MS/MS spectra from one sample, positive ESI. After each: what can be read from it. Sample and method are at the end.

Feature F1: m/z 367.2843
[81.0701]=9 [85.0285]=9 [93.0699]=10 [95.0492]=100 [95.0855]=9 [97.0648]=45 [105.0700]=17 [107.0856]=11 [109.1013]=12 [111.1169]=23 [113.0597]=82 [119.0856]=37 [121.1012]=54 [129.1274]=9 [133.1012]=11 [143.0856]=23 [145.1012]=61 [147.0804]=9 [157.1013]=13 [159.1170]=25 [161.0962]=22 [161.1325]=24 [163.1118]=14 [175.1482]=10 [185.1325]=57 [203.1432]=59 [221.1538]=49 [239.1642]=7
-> Composition C22H39O4+; not identified further. Estimated probability 0.95. Retention 650 s.
Assigned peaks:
  239.1642 C14H23O3+
  221.1538 C14H21O2+
  185.1325 C14H17+
  175.1482 C13H19+
  163.1118 C11H15O+
  161.1325 C12H17+
  161.0962 C11H13O+
  159.1170 C12H15+
  157.1013 C12H13+
  147.0804 C10H11O+
  145.1012 C11H13+
  143.0856 C11H11+
  133.1012 C10H13+
  129.1274 C8H17O+
  121.1012 C9H13+
  119.0856 C9H11+
  113.0597 C6H9O2+
  111.1169 C8H15+
  109.1013 C8H13+
  107.0856 C8H11+
  105.0700 C8H9+
  97.0648 C6H9O+
  95.0855 C7H11+
  95.0492 C6H7O+
  93.0699 C7H9+
  85.0285 C4H5O2+
  81.0701 C6H9+

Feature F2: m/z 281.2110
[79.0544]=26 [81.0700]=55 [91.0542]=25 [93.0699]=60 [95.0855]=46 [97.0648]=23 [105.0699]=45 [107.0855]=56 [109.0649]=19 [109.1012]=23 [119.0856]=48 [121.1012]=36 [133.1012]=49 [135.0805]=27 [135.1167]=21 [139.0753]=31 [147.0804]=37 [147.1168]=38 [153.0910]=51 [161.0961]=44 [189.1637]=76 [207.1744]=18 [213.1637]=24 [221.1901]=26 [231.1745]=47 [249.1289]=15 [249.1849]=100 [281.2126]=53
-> Composition C17H29O3+; not identified further. Estimated probability 1.00. Retention 648 s.
Assigned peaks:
  281.2126 C17H29O3+ precursor
  249.1849 C16H25O2+
  231.1745 C16H23O+
  221.1901 C15H25O+
  213.1637 C16H21+
  207.1744 C14H23O+
  189.1637 C14H21+
  153.0910 C9H13O2+
  147.1168 C11H15+
  147.0804 C10H11O+
  139.0753 C8H11O2+
  135.1167 C10H15+
  135.0805 C9H11O+
  133.1012 C10H13+
  121.1012 C9H13+
  119.0856 C9H11+
  109.1012 C8H13+
  109.0649 C7H9O+
  107.0855 C8H11+
  105.0699 C8H9+
  97.0648 C6H9O+
  95.0855 C7H11+
  93.0699 C7H9+
  91.0542 C7H7+
  81.0700 C6H9+
  79.0544 C6H7+

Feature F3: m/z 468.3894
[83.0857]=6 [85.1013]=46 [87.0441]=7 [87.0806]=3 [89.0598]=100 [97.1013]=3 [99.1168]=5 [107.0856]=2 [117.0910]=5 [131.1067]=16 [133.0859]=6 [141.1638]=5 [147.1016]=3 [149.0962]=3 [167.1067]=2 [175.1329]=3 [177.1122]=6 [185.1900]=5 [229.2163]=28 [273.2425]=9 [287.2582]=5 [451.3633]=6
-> C24H54NO7+; most likely C24H50O7 as [M+NH4]+. No structure assigned. Likely class: Organooxygen compounds. Estimated probability 0.99. Retention 650 s.
Assigned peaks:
  451.3633 C24H51O7+
  229.2163 C14H29O2+
  185.1900 C12H25O+
  141.1638 C10H21+
  131.1067 C7H15O2+
  117.0910 C6H13O2+
  99.1168 C7H15+
  87.0441 C4H7O2+
  85.1013 C6H13+
  83.0857 C6H11+

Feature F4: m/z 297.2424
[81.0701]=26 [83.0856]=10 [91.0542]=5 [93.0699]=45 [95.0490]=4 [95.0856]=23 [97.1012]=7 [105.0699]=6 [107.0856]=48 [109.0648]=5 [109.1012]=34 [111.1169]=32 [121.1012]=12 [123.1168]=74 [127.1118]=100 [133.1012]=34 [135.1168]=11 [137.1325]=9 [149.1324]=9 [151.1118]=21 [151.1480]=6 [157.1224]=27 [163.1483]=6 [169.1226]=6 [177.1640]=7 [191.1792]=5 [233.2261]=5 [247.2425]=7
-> Composition C18H33O3+; not identified further. Estimated probability 0.99. Retention 646 s.
Assigned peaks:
  233.2261 C17H29+
  191.1792 C14H23+
  177.1640 C13H21+
  169.1226 C10H17O2+
  163.1483 C12H19+
  157.1224 C9H17O2+
  151.1480 C11H19+
  151.1118 C10H15O+
  149.1324 C11H17+
  137.1325 C10H17+
  135.1168 C10H15+
  133.1012 C10H13+
  127.1118 C8H15O+
  123.1168 C9H15+
  121.1012 C9H13+
  111.1169 C8H15+
  109.1012 C8H13+
  109.0648 C7H9O+
  107.0856 C8H11+
  105.0699 C8H9+
  97.1012 C7H13+
  95.0856 C7H11+
  95.0490 C6H7O+
  93.0699 C7H9+
  91.0542 C7H7+
  83.0856 C6H11+
  81.0701 C6H9+

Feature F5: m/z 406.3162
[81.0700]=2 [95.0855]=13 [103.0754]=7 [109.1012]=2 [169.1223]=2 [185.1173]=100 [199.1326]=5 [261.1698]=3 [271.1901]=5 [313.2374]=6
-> C21H44NO6+; most likely C21H40O6 as [M+NH4]+. No structure assigned. Likely class: Fatty Acyls. Estimated probability 0.93. Retention 655 s.
Assigned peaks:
  313.2374 C18H33O4+
  199.1326 C11H19O3+
  185.1173 C10H17O3+
  103.0754 C5H11O2+
  95.0855 C7H11+

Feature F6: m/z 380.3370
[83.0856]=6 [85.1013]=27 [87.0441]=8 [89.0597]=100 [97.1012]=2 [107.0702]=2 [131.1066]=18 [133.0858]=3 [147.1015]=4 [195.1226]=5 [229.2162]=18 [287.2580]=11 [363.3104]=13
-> [M+NH4]+ of C20H42O5: 3,6,9,12-Tetraoxatetracosan-1-ol, CCCCCCCCCCCCOCCOCCOCCOCCO, or an isomer much like it. Likely class: Organooxygen compounds. Estimated probability 0.92. Retention 653 s.
Candidates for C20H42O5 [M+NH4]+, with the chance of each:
  3,6,9,12-Tetraoxatetracosan-1-ol, CCCCCCCCCCCCOCCOCCOCCOCCO, p=0.33
  CCCCCCCCCCOCCOCCOCC(C)OCC(C)O (in silico), p=0.07
  not listed, p=0.60
Assigned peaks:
  363.3104 C20H43O5+
  287.2580 C17H35O3+
  195.1226 C8H19O5+
  131.1066 C7H15O2+
  87.0441 C4H7O2+
  85.1013 C6H13+
  83.0856 C6H11+

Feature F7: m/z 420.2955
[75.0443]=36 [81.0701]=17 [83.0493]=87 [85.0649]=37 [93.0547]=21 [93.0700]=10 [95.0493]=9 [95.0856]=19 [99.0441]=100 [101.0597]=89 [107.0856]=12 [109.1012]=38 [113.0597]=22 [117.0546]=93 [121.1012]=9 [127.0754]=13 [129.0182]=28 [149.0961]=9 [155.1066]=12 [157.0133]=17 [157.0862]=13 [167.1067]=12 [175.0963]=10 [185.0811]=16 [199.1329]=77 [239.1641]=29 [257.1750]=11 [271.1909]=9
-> Composition C21H42NO7+; not identified further. This ion alone may not settle the call. Estimated probability 0.92. Retention 655 s.
Assigned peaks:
  271.1909 C15H27O4+
  257.1750 C14H25O4+
  199.1329 C11H19O3+
  185.0811 C9H13O4+
  175.0963 C8H15O4+
  167.1067 C10H15O2+
  157.0862 C8H13O3+
  157.0133 C6H5O5+
  155.1066 C9H15O2+
  149.0961 C10H13O+
  129.0182 C5H5O4+
  127.0754 C7H11O2+
  121.1012 C9H13+
  117.0546 C5H9O3+
  113.0597 C6H9O2+
  109.1012 C8H13+
  107.0856 C8H11+
  101.0597 C5H9O2+
  99.0441 C5H7O2+
  95.0856 C7H11+
  95.0493 C6H7O+
  93.0700 C7H9+
  93.0547 C3H9O3+
  85.0649 C5H9O+
  83.0493 C5H7O+
  81.0701 C6H9+
  75.0443 C3H7O2+

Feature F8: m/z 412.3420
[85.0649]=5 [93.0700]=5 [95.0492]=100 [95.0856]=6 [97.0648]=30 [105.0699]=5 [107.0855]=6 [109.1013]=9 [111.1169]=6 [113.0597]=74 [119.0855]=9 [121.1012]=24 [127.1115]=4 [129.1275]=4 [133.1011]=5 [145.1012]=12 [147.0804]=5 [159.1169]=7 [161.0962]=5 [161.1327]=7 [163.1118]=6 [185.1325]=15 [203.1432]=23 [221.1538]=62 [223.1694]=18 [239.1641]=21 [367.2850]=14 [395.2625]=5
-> Composition C24H46NO4+; not identified further. Estimated probability 0.92. Retention 654 s.
Assigned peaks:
  367.2850 C22H39O4+
  239.1641 C14H23O3+
  223.1694 C14H23O2+
  221.1538 C14H21O2+
  203.1432 C14H19O+
  185.1325 C14H17+
  163.1118 C11H15O+
  161.1327 C12H17+
  161.0962 C11H13O+
  159.1169 C12H15+
  147.0804 C10H11O+
  145.1012 C11H13+
  133.1011 C10H13+
  129.1275 C8H17O+
  121.1012 C9H13+
  119.0855 C9H11+
  113.0597 C6H9O2+
  111.1169 C8H15+
  109.1013 C8H13+
  107.0855 C8H11+
  105.0699 C8H9+
  97.0648 C6H9O+
  95.0856 C7H11+
  95.0492 C6H7O+
  93.0700 C7H9+
  85.0649 C5H9O+

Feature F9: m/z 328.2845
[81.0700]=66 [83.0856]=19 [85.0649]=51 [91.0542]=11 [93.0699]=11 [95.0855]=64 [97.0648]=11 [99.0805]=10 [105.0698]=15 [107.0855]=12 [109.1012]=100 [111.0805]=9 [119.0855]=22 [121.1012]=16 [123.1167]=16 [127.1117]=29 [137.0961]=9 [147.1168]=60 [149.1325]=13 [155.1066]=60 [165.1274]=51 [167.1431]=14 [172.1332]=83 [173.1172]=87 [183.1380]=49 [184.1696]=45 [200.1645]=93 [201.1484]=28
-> Composition C19H38NO3+; not identified further. Estimated probability 0.97. Retention 639 s.
Assigned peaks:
  201.1484 C11H21O3+
  200.1645 C11H22NO2+
  184.1696 C11H22NO+
  183.1380 C11H19O2+
  173.1172 C9H17O3+
  172.1332 C9H18NO2+
  167.1431 C11H19O+
  165.1274 C11H17O+
  155.1066 C9H15O2+
  149.1325 C11H17+
  147.1168 C11H15+
  137.0961 C9H13O+
  127.1117 C8H15O+
  123.1167 C9H15+
  121.1012 C9H13+
  119.0855 C9H11+
  111.0805 C7H11O+
  109.1012 C8H13+
  107.0855 C8H11+
  105.0698 C8H9+
  99.0805 C6H11O+
  97.0648 C6H9O+
  95.0855 C7H11+
  93.0699 C7H9+
  91.0542 C7H7+
  85.0649 C5H9O+
  83.0856 C6H11+
  81.0700 C6H9+

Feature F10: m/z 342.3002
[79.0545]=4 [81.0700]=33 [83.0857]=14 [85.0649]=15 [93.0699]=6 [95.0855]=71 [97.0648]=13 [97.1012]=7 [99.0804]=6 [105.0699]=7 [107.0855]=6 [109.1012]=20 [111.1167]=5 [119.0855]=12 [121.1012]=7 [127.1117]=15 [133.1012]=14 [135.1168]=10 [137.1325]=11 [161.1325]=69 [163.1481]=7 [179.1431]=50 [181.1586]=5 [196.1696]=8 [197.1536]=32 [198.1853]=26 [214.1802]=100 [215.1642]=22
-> Composition C20H40NO3+; not identified further. Estimated probability 0.91. Retention 653 s.
Assigned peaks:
  215.1642 C12H23O3+
  214.1802 C12H24NO2+
  198.1853 C12H24NO+
  197.1536 C12H21O2+
  196.1696 C12H22NO+
  181.1586 C12H21O+
  179.1431 C12H19O+
  163.1481 C12H19+
  161.1325 C12H17+
  137.1325 C10H17+
  135.1168 C10H15+
  133.1012 C10H13+
  127.1117 C8H15O+
  121.1012 C9H13+
  119.0855 C9H11+
  111.1167 C8H15+
  109.1012 C8H13+
  107.0855 C8H11+
  105.0699 C8H9+
  99.0804 C6H11O+
  97.1012 C7H13+
  97.0648 C6H9O+
  95.0855 C7H11+
  93.0699 C7H9+
  85.0649 C5H9O+
  83.0857 C6H11+
  81.0700 C6H9+

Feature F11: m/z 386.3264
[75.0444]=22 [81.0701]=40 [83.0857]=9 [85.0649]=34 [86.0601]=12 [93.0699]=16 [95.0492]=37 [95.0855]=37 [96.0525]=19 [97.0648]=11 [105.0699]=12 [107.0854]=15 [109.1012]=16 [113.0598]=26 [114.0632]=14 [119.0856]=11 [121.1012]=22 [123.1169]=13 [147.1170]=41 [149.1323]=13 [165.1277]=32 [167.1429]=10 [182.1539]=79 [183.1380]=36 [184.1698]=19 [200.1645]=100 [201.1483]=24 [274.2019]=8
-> Best ion formula, uncertain: C22H44NO4+. Estimated probability 0.88. Retention 656 s.
Assigned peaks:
  274.2019 C14H28NO4+
  201.1483 C11H21O3+
  200.1645 C11H22NO2+
  184.1698 C11H22NO+
  183.1380 C11H19O2+
  182.1539 C11H20NO+
  167.1429 C11H19O+
  165.1277 C11H17O+
  149.1323 C11H17+
  147.1170 C11H15+
  123.1169 C9H15+
  121.1012 C9H13+
  119.0856 C9H11+
  113.0598 C6H9O2+
  109.1012 C8H13+
  107.0854 C8H11+
  105.0699 C8H9+
  97.0648 C6H9O+
  95.0855 C7H11+
  95.0492 C6H7O+
  93.0699 C7H9+
  86.0601 C4H8NO+
  85.0649 C5H9O+
  83.0857 C6H11+
  81.0701 C6H9+
  75.0444 C3H7O2+

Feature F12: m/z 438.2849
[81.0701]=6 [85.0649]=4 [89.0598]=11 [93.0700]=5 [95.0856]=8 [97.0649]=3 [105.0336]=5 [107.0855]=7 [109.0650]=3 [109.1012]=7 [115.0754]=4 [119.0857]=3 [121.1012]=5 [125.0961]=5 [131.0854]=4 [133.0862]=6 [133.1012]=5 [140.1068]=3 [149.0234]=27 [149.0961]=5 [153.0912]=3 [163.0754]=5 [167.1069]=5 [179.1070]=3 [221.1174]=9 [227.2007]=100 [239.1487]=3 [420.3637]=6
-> C24H40NO6+; most likely C24H36O6 as [M+NH4]+. No structure assigned. Estimated probability 0.95. Retention 641 s.
Assigned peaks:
  227.2007 C14H27O2+
  221.1174 C13H17O3+
  167.1069 C10H15O2+
  163.0754 C10H11O2+
  149.0961 C10H13O+
  149.0234 C8H5O3+
  133.1012 C10H13+
  125.0961 C8H13O+
  121.1012 C9H13+
  109.1012 C8H13+
  107.0855 C8H11+
  105.0336 C7H5O+
  95.0856 C7H11+
  93.0700 C7H9+
  85.0649 C5H9O+
  81.0701 C6H9+

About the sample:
Source given for the study: environmental samples
Instrument: Q Exactive
Preparation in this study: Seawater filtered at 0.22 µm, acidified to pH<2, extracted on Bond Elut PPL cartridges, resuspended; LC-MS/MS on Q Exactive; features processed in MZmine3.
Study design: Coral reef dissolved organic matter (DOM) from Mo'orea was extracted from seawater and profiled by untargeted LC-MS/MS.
Material: seawater DOM (PPL extract)
Setting: coral reef, Mo'orea
Method: Q Exactive LC-MS/MS, PPL extract
Data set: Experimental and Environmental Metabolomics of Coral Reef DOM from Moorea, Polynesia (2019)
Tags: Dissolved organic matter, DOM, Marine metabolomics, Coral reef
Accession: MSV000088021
